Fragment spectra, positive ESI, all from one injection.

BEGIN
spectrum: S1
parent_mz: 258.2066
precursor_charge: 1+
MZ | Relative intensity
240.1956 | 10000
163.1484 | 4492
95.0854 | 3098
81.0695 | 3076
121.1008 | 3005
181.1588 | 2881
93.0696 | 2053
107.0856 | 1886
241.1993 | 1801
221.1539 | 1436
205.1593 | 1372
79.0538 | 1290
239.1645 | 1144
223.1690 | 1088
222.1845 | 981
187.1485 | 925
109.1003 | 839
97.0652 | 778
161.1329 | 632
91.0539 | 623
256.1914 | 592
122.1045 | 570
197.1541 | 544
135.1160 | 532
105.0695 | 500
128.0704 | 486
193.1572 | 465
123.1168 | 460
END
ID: Ion formula C14H28NO3+; adduct and structure open. (p = 0.99). Retention 6.4 min.
Annotated peaks: 79.0538 C6H7+ loss of C8H21NO3 | 81.0695 C6H9+ loss of C8H19NO3 | 91.0539 C7H7+ loss of C7H21NO3 | 93.0696 C7H9+ loss of C7H19NO3 | 95.0854 C7H11+ loss of C7H17NO3 | 97.0652 C6H9O+ loss of C8H19NO2 | 105.0695 C8H9+ loss of C6H19NO3 | 107.0856 C8H11+ loss of C6H17NO3 | 109.1003 C8H13+ loss of C6H15NO3 | 121.1008 C9H13+ loss of C5H15NO3 | 123.1168 C9H15+ loss of C5H13NO3 | 128.0704 C6H10NO2+ loss of C8H18O | 135.1160 C10H15+ loss of C4H13NO3 | 161.1329 C12H17+ loss of C2H11NO3 | 163.1484 C12H19+ loss of C2H9NO3 | 181.1588 C12H21O+ loss of C2H7NO2 | 187.1485 C14H19+ loss of H9NO3 | 197.1541 C12H21O2+ loss of C2H7NO | 205.1593 C14H21O+ loss of 2 H2O + NH3 | 222.1845 C14H24NO+ loss of 2 H2O | 223.1690 C14H23O2+ loss of H2O + NH3 | 240.1956 C14H26NO2+ loss of H2O

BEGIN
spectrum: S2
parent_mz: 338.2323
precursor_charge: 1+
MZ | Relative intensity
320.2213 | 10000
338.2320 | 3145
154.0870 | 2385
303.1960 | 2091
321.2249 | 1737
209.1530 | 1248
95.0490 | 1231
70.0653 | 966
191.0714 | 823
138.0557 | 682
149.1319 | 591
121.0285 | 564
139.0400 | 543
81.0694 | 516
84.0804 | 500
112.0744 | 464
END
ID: C19H32NO4+; most likely C19H31NO4 as [M+H]+. No structure assigned. (p = 0.78). Retention 6.5 min.
Annotated peaks: 70.0653 C4H8N+ | 81.0694 C6H9+ | 84.0804 C5H10N+ | 95.0490 C6H7O+ | 121.0285 C7H5O2+ | 138.0557 C7H8NO2+ | 149.1319 C11H17+ loss of C8H15NO4 | 154.0870 C8H12NO2+ loss of C11H20O2 | 209.1530 C13H21O2+ loss of C6H11NO2 | 303.1960 C19H27O3+ loss of H2O + NH3 | 320.2213 C19H30NO3+ loss of H2O | 338.2320 precursor

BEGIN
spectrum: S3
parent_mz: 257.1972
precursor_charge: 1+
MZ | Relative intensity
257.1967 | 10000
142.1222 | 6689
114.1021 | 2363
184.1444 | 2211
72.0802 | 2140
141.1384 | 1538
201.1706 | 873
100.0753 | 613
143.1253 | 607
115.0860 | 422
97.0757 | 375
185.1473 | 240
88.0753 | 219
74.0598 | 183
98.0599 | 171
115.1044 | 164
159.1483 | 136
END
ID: C12H25N4O2+; most likely C12H24N4O2 as [M+H]+. No structure assigned. (p = 0.95). Retention 3.0 min.
Annotated peaks: 72.0802 C4H10N+ loss of C8H15N3O2 | 97.0757 C5H9N2+ loss of C7H16N2O2 | 100.0753 C5H10NO+ loss of C7H15N3O | 114.1021 C5H12N3+ loss of C7H13NO2 | 115.0860 C5H11N2O+ loss of C7H14N2O | 141.1384 C8H17N2+ loss of C4H8N2O2 | 142.1222 C8H16NO+ loss of C4H9N3O | 184.1444 C9H18N3O+ loss of C3H7NO | 201.1706 C9H21N4O+ loss of C3H4O | 257.1967 precursor

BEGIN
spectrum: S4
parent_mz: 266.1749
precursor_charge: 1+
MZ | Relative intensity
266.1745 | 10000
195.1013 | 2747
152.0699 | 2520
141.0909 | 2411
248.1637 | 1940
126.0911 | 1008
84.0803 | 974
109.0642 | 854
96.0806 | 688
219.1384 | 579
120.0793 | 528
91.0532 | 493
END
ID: Ion formula C15H24NO3+; adduct and structure open. (p = 1.00). Retention 6.1 min.
Annotated peaks: 84.0803 C5H10N+ loss of C10H14O3 | 91.0532 C7H7+ loss of C8H17NO3 | 96.0806 C6H10N+ loss of C9H14O3 | 109.0642 C7H9O+ loss of C8H15NO2 | 126.0911 C7H12NO+ loss of C8H12O2 | 141.0909 C8H13O2+ loss of C7H11NO | 152.0699 C8H10NO2+ loss of C7H14O | 195.1013 C11H15O3+ loss of C4H9N | 219.1384 C14H19O2+ loss of CH5NO | 248.1637 C15H22NO2+ loss of H2O | 266.1745 precursor

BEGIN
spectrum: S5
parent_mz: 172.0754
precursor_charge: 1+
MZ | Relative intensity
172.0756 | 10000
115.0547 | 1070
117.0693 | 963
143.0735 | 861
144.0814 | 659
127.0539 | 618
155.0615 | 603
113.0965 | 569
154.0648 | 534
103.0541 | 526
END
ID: Ion formula C11H10NO+; adduct and structure open. (p = 1.00). Retention 3.3 min.
Annotated peaks: 103.0541 C8H7+ loss of C3H3NO | 115.0547 C9H7+ loss of C2H3NO | 117.0693 C9H9+ loss of C2HNO | 127.0539 C10H7+ loss of CH3NO | 143.0735 C10H9N+• | 144.0814 C10H10N+ loss of CO | 154.0648 C11H8N+ loss of H2O | 172.0756 precursor

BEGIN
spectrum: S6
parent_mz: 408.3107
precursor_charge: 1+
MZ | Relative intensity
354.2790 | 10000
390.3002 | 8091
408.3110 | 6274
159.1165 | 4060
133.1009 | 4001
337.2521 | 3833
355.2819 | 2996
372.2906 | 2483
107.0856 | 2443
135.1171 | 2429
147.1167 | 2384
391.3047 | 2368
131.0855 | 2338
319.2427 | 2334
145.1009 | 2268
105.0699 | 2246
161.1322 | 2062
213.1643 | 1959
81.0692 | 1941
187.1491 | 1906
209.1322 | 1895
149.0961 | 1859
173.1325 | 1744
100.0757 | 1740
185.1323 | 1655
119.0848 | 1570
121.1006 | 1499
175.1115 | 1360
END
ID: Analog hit: 3a,7k-chenodeoxy-cholic-acid | CC(CCC(=O)O)C1CCC2C3C(=O)CC4CC(O)CCC4(C)C3CCC12C | [M+H]+ | delta +17.0265 | +H3N. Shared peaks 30, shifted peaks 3. That gives C24H42NO4+. Treat the relationship as a lead only. Retention 5.8 min.
Annotated peaks: 81.0692 C6H9+ | 105.0699 C8H9+ | 107.0856 C8H11+ | 119.0848 C9H11+ | 121.1006 C9H13+ | 131.0855 C10H11+ | 133.1009 C10H13+ | 135.1171 C10H15+ | 145.1009 C11H13+ | 147.1167 C11H15+ | 159.1165 C12H15+ | 161.1322 C12H17+ | 173.1325 C13H17+ | 185.1323 C14H17+ | 209.1322 C16H17+ loss of C8H25NO4 | 213.1643 C16H21+ loss of C8H21NO4 | 337.2521 C24H33O+ loss of H9NO3 | 354.2790 C24H36NO+ loss of 3 H2O | 390.3002 C24H40NO3+ loss of H2O | 408.3110 precursor

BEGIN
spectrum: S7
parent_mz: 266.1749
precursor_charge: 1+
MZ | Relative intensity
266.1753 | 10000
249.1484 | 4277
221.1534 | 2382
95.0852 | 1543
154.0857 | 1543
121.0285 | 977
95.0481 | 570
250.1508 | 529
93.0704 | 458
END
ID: Ion formula C15H24NO3+; adduct and structure open. (p = 1.00). Retention 6.5 min.
Annotated peaks: 93.0704 C7H9+ loss of C8H15NO3 | 95.0481 C6H7O+ loss of C9H17NO2 | 95.0852 C7H11+ loss of C8H13NO3 | 121.0285 C7H5O2+ loss of C8H19NO | 154.0857 C8H12NO2+ loss of C7H12O | 221.1534 C14H21O2+ loss of CH3NO | 249.1484 C15H21O3+ loss of NH3 | 266.1753 precursor

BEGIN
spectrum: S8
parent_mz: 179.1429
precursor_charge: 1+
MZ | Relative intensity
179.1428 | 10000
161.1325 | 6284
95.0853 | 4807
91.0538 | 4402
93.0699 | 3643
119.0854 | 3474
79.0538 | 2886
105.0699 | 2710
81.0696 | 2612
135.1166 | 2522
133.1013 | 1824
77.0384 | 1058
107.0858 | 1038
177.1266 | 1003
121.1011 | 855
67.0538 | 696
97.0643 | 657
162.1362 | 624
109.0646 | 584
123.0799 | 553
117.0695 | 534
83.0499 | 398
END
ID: Ion formula C12H19O+; adduct and structure open. (p = 1.00). Retention 5.6 min.
Annotated peaks: 67.0538 C5H7+ loss of C7H12O | 77.0384 C6H5+ loss of C6H14O | 79.0538 C6H7+ loss of C6H12O | 81.0696 C6H9+ loss of C6H10O | 83.0499 C5H7O+ loss of C7H12 | 91.0538 C7H7+ loss of C5H12O | 93.0699 C7H9+ loss of C5H10O | 95.0853 C7H11+ loss of C5H8O | 97.0643 C6H9O+ loss of C6H10 | 105.0699 C8H9+ loss of C4H10O | 107.0858 C8H11+ loss of C4H8O | 109.0646 C7H9O+ loss of C5H10 | 117.0695 C9H9+ loss of C3H10O | 119.0854 C9H11+ loss of C3H8O | 121.1011 C9H13+ loss of C3H6O | 123.0799 C8H11O+ loss of C4H8 | 133.1013 C10H13+ loss of C2H6O | 135.1166 C10H15+ loss of C2H4O | 161.1325 C12H17+ loss of H2O | 179.1428 precursor

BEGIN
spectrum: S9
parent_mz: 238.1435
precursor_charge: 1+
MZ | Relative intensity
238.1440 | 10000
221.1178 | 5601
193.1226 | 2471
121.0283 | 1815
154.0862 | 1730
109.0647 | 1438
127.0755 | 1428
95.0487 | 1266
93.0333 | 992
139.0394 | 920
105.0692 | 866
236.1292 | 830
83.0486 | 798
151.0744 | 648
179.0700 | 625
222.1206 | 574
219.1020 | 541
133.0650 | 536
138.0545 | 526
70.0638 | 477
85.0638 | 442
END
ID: Ion formula C13H20NO3+; adduct and structure open. (p = 0.99). Retention 4.6 min.
Annotated peaks: 83.0486 C5H7O+ loss of C8H13NO2 | 85.0638 C5H9O+ loss of C8H11NO2 | 93.0333 C6H5O+ loss of C7H15NO2 | 95.0487 C6H7O+ loss of C7H13NO2 | 105.0692 C8H9+ loss of C5H11NO3 | 109.0647 C7H9O+ loss of C6H11NO2 | 121.0283 C7H5O2+ loss of C6H15NO | 127.0755 C7H11O2+ loss of C6H9NO | 133.0650 C9H9O+ loss of C4H11NO2 | 138.0545 C7H8NO2+ loss of C6H12O | 139.0394 C7H7O3+ loss of C6H13N | 151.0744 C9H11O2+ loss of C4H9NO | 154.0862 C8H12NO2+ loss of C5H8O | 179.0700 C10H11O3+ loss of C3H9N | 193.1226 C12H17O2+ loss of CH3NO | 221.1178 C13H17O3+ loss of NH3 | 238.1440 precursor

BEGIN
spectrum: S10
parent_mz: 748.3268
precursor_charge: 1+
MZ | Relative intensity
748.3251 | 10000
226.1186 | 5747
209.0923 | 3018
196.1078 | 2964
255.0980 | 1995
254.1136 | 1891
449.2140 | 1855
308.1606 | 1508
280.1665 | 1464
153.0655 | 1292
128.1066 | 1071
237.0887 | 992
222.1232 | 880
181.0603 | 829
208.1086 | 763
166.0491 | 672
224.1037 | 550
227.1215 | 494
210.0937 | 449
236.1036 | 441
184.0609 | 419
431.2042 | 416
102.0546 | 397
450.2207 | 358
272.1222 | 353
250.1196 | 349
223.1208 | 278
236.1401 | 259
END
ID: Ion C38H44F2N7O7+; neutral C38H43F2N7O7, RDBE 20; structure open. Retention 5.1 min.
Annotated peaks: 102.0546 C4H8NO2+ | 128.1066 C7H14NO+ | 153.0655 C7H9N2O2+ | 166.0491 C8H8NO3+ | 181.0603 C8H9N2O3+ | 196.1078 C9H14N3O2+ | 222.1232 C11H16N3O2+ | 224.1037 C7H15FN3O4+ | 236.1036 C8H15FN3O4+ | 236.1401 C9H19FN3O3+ | 250.1196 C9H17FN3O4+ | 280.1665 C11H23FN3O4+ | 748.3251 precursor

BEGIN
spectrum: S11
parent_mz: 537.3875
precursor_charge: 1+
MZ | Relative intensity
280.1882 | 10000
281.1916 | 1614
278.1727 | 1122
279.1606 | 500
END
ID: Ion formula C28H54N2NaO6+; adduct and structure open. (p = 0.99). Retention 6.5 min.
Annotated peaks: 278.1727 C14H25NNaO3+ | 280.1882 C14H27NNaO3+

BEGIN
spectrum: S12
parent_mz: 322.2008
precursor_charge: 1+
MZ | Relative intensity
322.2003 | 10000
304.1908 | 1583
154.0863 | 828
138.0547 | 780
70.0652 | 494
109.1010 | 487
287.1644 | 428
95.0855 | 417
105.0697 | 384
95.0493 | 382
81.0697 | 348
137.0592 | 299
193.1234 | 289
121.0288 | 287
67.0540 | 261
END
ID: Ion formula C18H28NO4+; adduct and structure open. (p = 0.99). Retention 5.6 min.
Annotated peaks: 67.0540 C5H7+ | 70.0652 C4H8N+ | 81.0697 C6H9+ | 95.0493 C6H7O+ | 95.0855 C7H11+ | 105.0697 C8H9+ | 109.1010 C8H13+ | 121.0288 C7H5O2+ | 137.0592 C8H9O2+ loss of C10H19NO2 | 138.0547 C7H8NO2+ loss of C11H20O2 | 154.0863 C8H12NO2+ loss of C10H16O2 | 287.1644 C18H23O3+ loss of H2O + NH3 | 304.1908 C18H26NO3+ loss of H2O | 322.2003 precursor

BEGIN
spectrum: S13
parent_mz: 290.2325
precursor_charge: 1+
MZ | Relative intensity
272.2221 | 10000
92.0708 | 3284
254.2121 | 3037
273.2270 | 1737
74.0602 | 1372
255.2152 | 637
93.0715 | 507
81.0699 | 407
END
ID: C15H32NO4+; most likely C15H31NO4 as [M+H]+. No structure assigned. (p = 0.96). Retention 6.0 min.
Annotated peaks: 74.0602 C3H8NO+ | 81.0699 C6H9+ | 92.0708 C3H10NO2+ loss of C12H22O2 | 272.2221 C15H30NO3+ loss of H2O

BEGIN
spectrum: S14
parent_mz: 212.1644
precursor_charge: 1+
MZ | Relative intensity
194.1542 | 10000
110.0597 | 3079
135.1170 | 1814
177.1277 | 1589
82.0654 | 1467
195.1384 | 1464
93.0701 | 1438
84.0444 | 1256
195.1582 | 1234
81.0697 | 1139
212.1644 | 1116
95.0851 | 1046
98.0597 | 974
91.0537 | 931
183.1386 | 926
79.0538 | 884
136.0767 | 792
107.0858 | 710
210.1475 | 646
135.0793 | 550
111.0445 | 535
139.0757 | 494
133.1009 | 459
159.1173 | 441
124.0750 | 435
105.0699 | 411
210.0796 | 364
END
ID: C12H22NO2+; most likely C12H21NO2 as [M+H]+. No structure assigned. (p = 0.85). Retention 4.9 min.
Annotated peaks: 79.0538 C6H7+ loss of C6H15NO2 | 81.0697 C6H9+ loss of C6H13NO2 | 82.0654 C5H8N+ loss of C7H14O2 | 84.0444 C4H6NO+ loss of C8H16O | 91.0537 C7H7+ loss of C5H15NO2 | 93.0701 C7H9+ loss of C5H13NO2 | 95.0851 C7H11+ loss of C5H11NO2 | 98.0597 C5H8NO+ loss of C7H14O | 105.0699 C8H9+ loss of C4H13NO2 | 107.0858 C8H11+ loss of C4H11NO2 | 110.0597 C6H8NO+ loss of C6H14O | 111.0445 C6H7O2+ loss of C6H15N | 124.0750 C7H10NO+ loss of C5H12O | 133.1009 C10H13+ loss of C2H9NO2 | 135.0793 C9H11O+ loss of C3H11NO | 135.1170 C10H15+ loss of C2H7NO2 | 139.0757 C8H11O2+ loss of C4H11N | 159.1173 C12H15+ loss of 2 H2O + NH3 | 177.1277 C12H17O+ loss of H2O + NH3 | 183.1386 C11H19O2+ loss of CH3N | 194.1542 C12H20NO+ loss of H2O | 195.1384 C12H19O2+ loss of NH3 | 212.1644 precursor
Structure candidates for C12H21NO2 [M+H]+, most likely first: 5-(3-hydroxyoct-1-enyl)pyrrolidin-2-one, CCCCCC(O)C=CC1CCC(=O)N1, p=0.14 | 5-octanoylpyrrolidin-2-one, CCCCCCCC(=O)C1CCC(=O)N1, p=0.08 | NCC1(CC(=O)O)CC2CCCCC2C1, p=0.06 | other, p=0.72

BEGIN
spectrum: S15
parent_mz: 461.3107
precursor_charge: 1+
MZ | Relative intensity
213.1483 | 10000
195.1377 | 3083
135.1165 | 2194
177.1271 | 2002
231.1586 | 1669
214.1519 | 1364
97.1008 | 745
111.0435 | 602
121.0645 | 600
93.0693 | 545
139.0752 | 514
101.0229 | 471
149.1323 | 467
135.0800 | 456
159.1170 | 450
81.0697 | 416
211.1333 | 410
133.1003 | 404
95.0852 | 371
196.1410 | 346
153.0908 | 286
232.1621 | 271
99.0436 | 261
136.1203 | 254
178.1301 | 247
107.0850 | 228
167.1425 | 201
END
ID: Ion formula C24H45O8+; adduct and structure open. (p = 1.00). Retention 5.9 min.
Annotated peaks: 81.0697 C6H9+ | 93.0693 C7H9+ | 97.1008 C7H13+ | 101.0229 C4H5O3+ | 111.0435 C6H7O2+ | 121.0645 C8H9O+ | 133.1003 C10H13+ | 135.0800 C9H11O+ | 135.1165 C10H15+ | 139.0752 C8H11O2+ | 149.1323 C11H17+ | 159.1170 C12H15+ | 177.1271 C12H17O+ | 195.1377 C12H19O2+ | 211.1333 C12H19O3+ | 213.1483 C12H21O3+ | 231.1586 C12H23O4+

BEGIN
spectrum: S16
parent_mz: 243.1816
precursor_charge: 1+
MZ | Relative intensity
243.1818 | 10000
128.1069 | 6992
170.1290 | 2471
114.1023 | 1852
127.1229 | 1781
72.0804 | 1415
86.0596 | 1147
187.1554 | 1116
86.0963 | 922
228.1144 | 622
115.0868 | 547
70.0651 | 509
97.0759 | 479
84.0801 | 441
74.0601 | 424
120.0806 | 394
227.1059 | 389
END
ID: C11H23N4O2+; most likely C11H22N4O2 as [M+H]+. No structure assigned. Class: Carboxylic acids and derivatives. (p = 0.91). Retention 1.5 min.
Annotated peaks: 70.0651 C4H8N+ loss of C7H15N3O2 | 72.0804 C4H10N+ loss of C7H13N3O2 | 74.0601 C3H8NO+ loss of C8H15N3O | 84.0801 C5H10N+ loss of C6H13N3O2 | 86.0596 C4H8NO+ loss of C7H15N3O | 86.0963 C5H12N+ loss of C6H11N3O2 | 97.0759 C5H9N2+ loss of C6H14N2O2 | 114.1023 C5H12N3+ loss of C6H11NO2 | 115.0868 C5H11N2O+ loss of C6H12N2O | 120.0806 C8H10N+ loss of C3H13N3O2 | 127.1229 C7H15N2+ loss of C4H8N2O2 | 128.1069 C7H14NO+ loss of C4H9N3O | 170.1290 C8H16N3O+ loss of C3H7NO | 187.1554 C8H19N4O+ loss of C3H4O | 243.1818 precursor

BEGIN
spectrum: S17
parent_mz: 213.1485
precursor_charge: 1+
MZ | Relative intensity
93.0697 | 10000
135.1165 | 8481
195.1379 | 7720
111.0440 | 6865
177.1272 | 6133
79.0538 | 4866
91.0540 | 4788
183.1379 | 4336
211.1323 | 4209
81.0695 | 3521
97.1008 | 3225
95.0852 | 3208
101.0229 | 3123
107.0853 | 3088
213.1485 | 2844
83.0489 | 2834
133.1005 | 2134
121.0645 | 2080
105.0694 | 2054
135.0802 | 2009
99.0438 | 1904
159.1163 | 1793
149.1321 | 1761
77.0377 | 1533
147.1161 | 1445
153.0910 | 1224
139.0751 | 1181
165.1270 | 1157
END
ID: Ion formula C12H21O3+; adduct and structure open. (p = 1.00). Retention 5.8 min.
Annotated peaks: 77.0377 C6H5+ loss of C6H16O3 | 79.0538 C6H7+ loss of C6H14O3 | 81.0695 C6H9+ loss of C6H12O3 | 83.0489 C5H7O+ loss of C7H14O2 | 91.0540 C7H7+ loss of C5H14O3 | 93.0697 C7H9+ loss of C5H12O3 | 95.0852 C7H11+ loss of C5H10O3 | 97.1008 C7H13+ loss of C5H8O3 | 99.0438 C5H7O2+ loss of C7H14O | 101.0229 C4H5O3+ loss of C8H16 | 105.0694 C8H9+ loss of C4H12O3 | 107.0853 C8H11+ loss of C4H10O3 | 111.0440 C6H7O2+ loss of C6H14O | 133.1005 C10H13+ loss of C2H8O3 | 135.0802 C9H11O+ loss of C3H10O2 | 135.1165 C10H15+ loss of C2H6O3 | 139.0751 C8H11O2+ loss of C4H10O | 147.1161 C11H15+ loss of CH6O3 | 149.1321 C11H17+ loss of CH2O2 + H2O | 153.0910 C9H13O2+ loss of C3H8O | 159.1163 C12H15+ loss of 3 H2O | 165.1270 C11H17O+ loss of CH4O2 | 177.1272 C12H17O+ loss of 2 H2O | 183.1379 C11H19O2+ loss of CH2O | 195.1379 C12H19O2+ loss of H2O | 213.1485 precursor

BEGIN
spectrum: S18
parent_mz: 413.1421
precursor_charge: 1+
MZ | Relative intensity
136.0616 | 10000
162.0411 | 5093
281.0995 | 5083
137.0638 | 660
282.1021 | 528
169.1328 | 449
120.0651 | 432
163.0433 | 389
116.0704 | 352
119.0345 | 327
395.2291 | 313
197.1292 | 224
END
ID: [M+H]+, C15H20N6O8, CC(O)C(NC(=O)Nc1ncnc2c1ncn2C1OC(CO)C(O)C1O)C(=O)O, N6-Threonylcarbamoyladenosine [level 2] Regioisomers cannot be ruled out by MS2. Retention 3.1 min.
Annotated peaks: 120.0651 C4H10NO3+ from *NC(C(=O)O)C(C)O | 136.0616 C5H6N5+ protonated adenine | 162.0411 C6H4N5O+ | 281.0995 C10H13N6O4+ from *n1cnc2c(NC(=O)NC(C(=O)O)C(C)O)ncnc21

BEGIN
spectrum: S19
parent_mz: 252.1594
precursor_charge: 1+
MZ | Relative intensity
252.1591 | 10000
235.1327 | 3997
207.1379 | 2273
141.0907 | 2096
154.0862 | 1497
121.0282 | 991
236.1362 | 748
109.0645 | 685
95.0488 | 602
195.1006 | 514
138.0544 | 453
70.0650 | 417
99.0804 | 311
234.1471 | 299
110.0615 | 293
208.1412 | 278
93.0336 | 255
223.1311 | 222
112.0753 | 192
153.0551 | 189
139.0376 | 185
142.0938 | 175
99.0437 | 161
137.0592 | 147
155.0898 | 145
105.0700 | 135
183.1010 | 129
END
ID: Ion formula C14H22NO3+; adduct and structure open. Class: Pyrans. (p = 1.00). Retention 5.8 min.
Annotated peaks: 70.0650 C4H8N+ loss of C10H14O3 | 93.0336 C6H5O+ loss of C8H17NO2 | 95.0488 C6H7O+ loss of C8H15NO2 | 99.0437 C5H7O2+ loss of C9H15NO | 99.0804 C6H11O+ loss of C8H11NO2 | 109.0645 C7H9O+ loss of C7H13NO2 | 112.0753 C6H10NO+ loss of C8H12O2 | 121.0282 C7H5O2+ loss of C7H17NO | 138.0544 C7H8NO2+ loss of C7H14O | 141.0907 C8H13O2+ loss of C6H9NO | 153.0551 C8H9O3+ loss of C6H13N | 154.0862 C8H12NO2+ loss of C6H10O | 195.1006 C11H15O3+ loss of C3H7N | 207.1379 C13H19O2+ loss of CH3NO | 235.1327 C14H19O3+ loss of NH3 | 252.1591 precursor

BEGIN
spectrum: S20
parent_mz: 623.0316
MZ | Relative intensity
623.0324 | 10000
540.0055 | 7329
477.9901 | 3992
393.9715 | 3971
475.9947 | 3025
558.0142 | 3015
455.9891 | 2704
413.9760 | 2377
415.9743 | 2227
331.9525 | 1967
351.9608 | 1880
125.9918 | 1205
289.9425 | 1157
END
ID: Not annotated. Retention 2.3 min.

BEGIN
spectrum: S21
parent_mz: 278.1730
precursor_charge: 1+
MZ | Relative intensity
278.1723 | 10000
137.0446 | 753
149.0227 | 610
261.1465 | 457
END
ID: Ion formula C14H25NNaO3+; adduct and structure open. Another ion of the same compound would help confirm this. (p = 0.91). Retention 6.6 min.
Annotated peaks: 261.1465 C14H22NaO3+ loss of NH3 | 278.1723 precursor

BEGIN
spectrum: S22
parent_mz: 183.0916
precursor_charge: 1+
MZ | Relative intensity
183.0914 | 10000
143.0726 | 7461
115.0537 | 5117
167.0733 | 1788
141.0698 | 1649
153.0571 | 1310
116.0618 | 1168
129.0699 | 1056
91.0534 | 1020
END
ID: Ion formula C12H11N2+; adduct and structure open. (p = 0.99). Retention 4.2 min.
Annotated peaks: 91.0534 C7H7+ loss of C5H4N2 | 115.0537 C9H7+ loss of C3H4N2 | 116.0618 C9H8+• | 129.0699 C10H9+ loss of C2H2N2 | 141.0698 C11H9+ loss of CH2N2 | 143.0726 C10H9N+• | 153.0571 C11H7N+• | 167.0733 C12H9N+• | 183.0914 precursor

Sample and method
Acquired on: impact II
This injection: method: positive mode, impact II; run type: blank
Title: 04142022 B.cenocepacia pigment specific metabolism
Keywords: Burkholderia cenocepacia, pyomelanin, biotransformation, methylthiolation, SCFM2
